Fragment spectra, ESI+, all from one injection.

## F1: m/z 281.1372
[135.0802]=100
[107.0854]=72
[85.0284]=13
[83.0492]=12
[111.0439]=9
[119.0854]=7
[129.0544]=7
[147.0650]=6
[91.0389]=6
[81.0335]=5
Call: Composition C15H21O5+; not identified further. RT = 267 s.
Candidates for C15H22O6 [M+H-H2O]+, with the chance of each: Cc1ccc(C2OC(CO)C(O)C(C(O)CO)O2)cc1C, p=0.09 | Cc1ccc(C2OCC(O)C(C(O)C(O)CO)O2)c(C)c1, p=0.05 | not listed, p=0.86
Peaks: 81.0335 C5H5O+ | 83.0492 C5H7O+ (loss of C10H14O4) | 85.0284 C4H5O2+ (loss of C11H16O3) | 91.0389 C3H7O3+ (loss of C12H14O2) | 107.0854 C8H11+ (loss of C7H10O5) | 111.0439 C6H7O2+ (loss of C9H14O3) | 119.0854 C9H11+ (loss of C6H10O5) | 129.0544 C6H9O3+ (loss of C9H12O2) | 135.0802 C9H11O+ (loss of C6H10O4) | 147.0650 C6H11O4+ (loss of C9H10O)

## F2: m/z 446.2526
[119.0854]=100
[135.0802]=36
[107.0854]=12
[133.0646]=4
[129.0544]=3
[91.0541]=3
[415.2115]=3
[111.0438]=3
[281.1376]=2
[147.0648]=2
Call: Ion C25H36NO6+, likely [M+NH4]+ of C25H32O6; structure open. RT = 274 s.
Candidates for C25H32O6 [M+NH4]+, with the chance of each: Cc1ccc(C2OC(C(O)CO)C3OC(c4ccc(C)c(C)c4)OC(C)C3O2)cc1C, p=0.13 | Cc1ccc(C2OC3COC(c4ccc(C(C)C)cc4)OC3C(C(O)CO)O2)cc1C, p=0.09 | Cc1ccc(C2OCC3OC(c4ccc(C(C)C)cc4)OC(C(O)CO)C3O2)cc1C, p=0.05 | not listed, p=0.73
Peaks: 107.0854 C8H11+ | 119.0854 C9H11+ | 133.0646 C9H9O+ | 135.0802 C9H11O+

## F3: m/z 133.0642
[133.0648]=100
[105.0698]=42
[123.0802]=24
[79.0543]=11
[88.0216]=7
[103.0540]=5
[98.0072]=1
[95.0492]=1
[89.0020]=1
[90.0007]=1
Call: Composition C9H9O+; not identified further. Class: Benzene and substituted derivatives. RT = 277 s.
Peaks: 79.0543 C6H7+ (loss of C3H2O) | 103.0540 C8H7+ (loss of CH2O) | 105.0698 C8H9+ (loss of CO) | 133.0648 C9H9O+ (precursor)

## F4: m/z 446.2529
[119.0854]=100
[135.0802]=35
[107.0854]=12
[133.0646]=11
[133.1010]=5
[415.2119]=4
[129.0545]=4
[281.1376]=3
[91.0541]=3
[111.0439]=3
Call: Ion C25H36NO6+, likely [M+NH4]+ of C25H32O6; structure open. RT = 280 s.
Candidates for C25H32O6 [M+NH4]+, with the chance of each: Cc1ccc(C2OC(C(O)CO)C3OC(c4ccc(C)c(C)c4)OC(C)C3O2)cc1C, p=0.13 | Cc1ccc(C2OC3COC(c4ccc(C(C)C)cc4)OC3C(C(O)CO)O2)cc1C, p=0.09 | Cc1ccc(C2OCC3OC(c4ccc(C(C)C)cc4)OC(C(O)CO)C3O2)cc1C, p=0.05 | not listed, p=0.73
Peaks: 107.0854 C8H11+ | 119.0854 C9H11+ | 129.0545 C6H9O3+ | 133.0646 C9H9O+ | 133.1010 C10H13+ | 135.0802 C9H11O+ | 415.2119 C24H31O6+ (loss of CH5N)

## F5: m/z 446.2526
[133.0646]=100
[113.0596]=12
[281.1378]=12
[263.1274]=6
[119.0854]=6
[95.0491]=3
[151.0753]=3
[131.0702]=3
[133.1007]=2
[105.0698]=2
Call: Ion C25H36NO6+, likely [M+NH4]+ of C25H32O6; structure open. RT = 286 s.
Candidates for C25H32O6 [M+NH4]+, with the chance of each: Cc1ccc(C2OC3COC(c4ccc(C(C)C)cc4)OC3C(C(O)CO)O2)cc1C, p=0.18 | Cc1ccc(C2OCC3OC(c4ccc(C(C)C)cc4)OC(C(O)CO)C3O2)cc1C, p=0.10 | Cc1ccc(C2OC(C(O)CO)C3OC(c4ccc(C)c(C)c4)OC(C)C3O2)cc1C, p=0.05 | not listed, p=0.67
Peaks: 113.0596 C6H9O2+ | 119.0854 C9H11+ | 133.0646 C9H9O+ | 263.1274 C15H19O4+ (loss of C10H17NO2) | 281.1378 C15H21O5+ (loss of C10H15NO)

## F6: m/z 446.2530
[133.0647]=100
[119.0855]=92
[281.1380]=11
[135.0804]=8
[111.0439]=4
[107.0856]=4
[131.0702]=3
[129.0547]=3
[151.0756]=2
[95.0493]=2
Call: Ion C25H36NO6+, likely [M+NH4]+ of C25H32O6; structure open. RT = 298 s.
Candidates for C25H32O6 [M+NH4]+, with the chance of each: Cc1ccc(C2OC3COC(c4ccc(C(C)C)cc4)OC3C(C(O)CO)O2)cc1C, p=0.19 | Cc1ccc(C2OCC3OC(c4ccc(C(C)C)cc4)OC(C(O)CO)C3O2)cc1C, p=0.10 | Cc1ccc(C2OC(C(O)CO)C3OC(c4ccc(C)c(C)c4)OC(C)C3O2)cc1C, p=0.05 | not listed, p=0.66
Peaks: 111.0439 C6H7O2+ | 119.0855 C9H11+ | 133.0647 C9H9O+ | 135.0804 C9H11O+ | 281.1380 C15H21O5+ (loss of C10H15NO)

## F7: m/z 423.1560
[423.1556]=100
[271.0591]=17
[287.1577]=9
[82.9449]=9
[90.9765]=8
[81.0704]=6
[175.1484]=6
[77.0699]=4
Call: No confident match or formula. RT = 307 s

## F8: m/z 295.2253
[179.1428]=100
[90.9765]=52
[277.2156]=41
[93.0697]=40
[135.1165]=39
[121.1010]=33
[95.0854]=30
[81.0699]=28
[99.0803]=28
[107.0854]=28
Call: Composition C18H31O3+; not identified further. RT = 314 s.
Peaks: 81.0699 C6H9+ | 93.0697 C7H9+ | 95.0854 C7H11+ | 99.0803 C6H11O+ (loss of C12H20O2) | 107.0854 C8H11+ (loss of C10H20O3) | 121.1010 C9H13+ (loss of C9H18O3) | 135.1165 C10H15+ (loss of C8H16O3) | 179.1428 C12H19O+ (loss of C6H12O2) | 277.2156 C18H29O2+ (loss of H2O)

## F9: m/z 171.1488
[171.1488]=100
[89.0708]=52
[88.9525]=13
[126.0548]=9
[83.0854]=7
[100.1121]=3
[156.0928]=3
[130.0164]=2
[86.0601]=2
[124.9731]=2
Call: Ion C9H19N2O+, likely [M+H]+ of C9H18N2O; structure open. RT = 316 s.
Candidates for C9H18N2O [M+H]+, with the chance of each: 2-amino-N-cyclohexylpropanamide, CC(N)C(=O)NC1CCCCC1, p=0.14 | 1-Cyclohexyl-3-ethylurea, CCNC(=O)NC1CCCCC1, p=0.06 | not listed, p=0.80
Peaks: 83.0854 C6H11+ (loss of C3H8N2O) | 86.0601 C4H8NO+ (loss of C5H11N) | 89.0708 C3H9N2O+ (loss of C6H10) | 100.1121 C6H14N+ (loss of C3H5NO) | 171.1488 C9H19N2O+ (precursor)

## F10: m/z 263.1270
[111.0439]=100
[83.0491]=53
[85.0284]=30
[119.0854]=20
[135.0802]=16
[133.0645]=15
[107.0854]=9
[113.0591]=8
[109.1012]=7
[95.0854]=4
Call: Composition C15H19O4+; not identified further. RT = 317 s.
Peaks: 83.0491 C5H7O+ (loss of C10H12O3) | 85.0284 C4H5O2+ (loss of C11H14O2) | 107.0854 C8H11+ (loss of C7H8O4) | 109.1012 C8H13+ (loss of C7H6O4) | 111.0439 C6H7O2+ (loss of C9H12O2) | 113.0591 C6H9O2+ (loss of C9H10O2) | 119.0854 C9H11+ (loss of C6H8O4) | 133.0645 C9H9O+ (loss of C6H10O3) | 135.0802 C9H11O+ (loss of C6H8O3)

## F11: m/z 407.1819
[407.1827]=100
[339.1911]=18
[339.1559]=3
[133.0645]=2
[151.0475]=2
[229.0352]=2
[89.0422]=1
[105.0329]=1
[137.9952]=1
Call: Unknown. RT = 323 s

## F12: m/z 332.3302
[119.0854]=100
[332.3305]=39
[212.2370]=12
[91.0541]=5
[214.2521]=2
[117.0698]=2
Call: Composition C23H42N+; not identified further. Class: Benzene and substituted derivatives. RT = 327 s.
Peaks: 91.0541 C7H7+ | 119.0854 C9H11+ | 212.2370 C14H30N+ (loss of C9H12) | 332.3305 C23H42N+ (precursor)

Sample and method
Organism or sample type: Homo sapiens
Acquired on: Q Exactive
Preparation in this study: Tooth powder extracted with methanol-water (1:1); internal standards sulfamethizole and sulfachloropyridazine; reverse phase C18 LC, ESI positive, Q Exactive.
Extract: methanol-water (1:1)
Material: tooth powder
Clinical group: no disease reported
Method: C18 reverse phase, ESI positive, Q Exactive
Data set: phase2 1000 teeth
